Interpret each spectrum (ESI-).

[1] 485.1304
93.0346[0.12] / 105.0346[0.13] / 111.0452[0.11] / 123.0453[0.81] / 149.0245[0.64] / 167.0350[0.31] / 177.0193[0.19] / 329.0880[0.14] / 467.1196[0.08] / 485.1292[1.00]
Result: Likely formula C21H26O13 ([M-H]-, ion C21H25O13-). Energy setting: 27.5.
Peak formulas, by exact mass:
  485.1292 precursor
  467.1196 C21H23O12-
  329.0880 C14H17O9-
  177.0193 C9H5O4-
  167.0350 C8H7O4-
  149.0245 C8H5O3-
  123.0453 C7H7O2-
  111.0452 C6H7O2-
  105.0346 C7H5O-
  93.0346 C6H5O-

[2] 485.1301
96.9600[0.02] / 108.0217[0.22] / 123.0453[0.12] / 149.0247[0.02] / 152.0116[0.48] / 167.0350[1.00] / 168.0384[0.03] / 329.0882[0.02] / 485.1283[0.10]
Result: Likely formula C21H26O13 ([M-H]-, ion C21H25O13-). Likely class: Tannins. Energy setting: 27.5.
Peak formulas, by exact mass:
  485.1283 precursor
  167.0350 C8H7O4-
  152.0116 C7H4O4-•
  123.0453 C7H7O2-
  108.0217 C6H4O2-•

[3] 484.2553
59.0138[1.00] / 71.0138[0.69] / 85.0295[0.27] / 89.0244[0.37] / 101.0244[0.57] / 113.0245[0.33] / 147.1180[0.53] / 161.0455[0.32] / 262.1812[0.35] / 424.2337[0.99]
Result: The ion is C24H38NO9-. Energy setting: 27.5.
Peak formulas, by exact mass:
  424.2337 C22H34NO7-
  262.1812 C16H24NO2-
  161.0455 C6H9O5-
  147.1180 C11H15-
  113.0245 C5H5O3-
  101.0244 C4H5O3-
  89.0244 C3H5O3-
  85.0295 C4H5O2-
  71.0138 C3H3O2-
  59.0138 C2H3O2-

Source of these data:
Organism listed for the study: Zanthoxylum armatum
MS platform: Q Exactive
Project: Reference metabolome of Zanthoxylum armatum, several tissues, redundant spectra removed
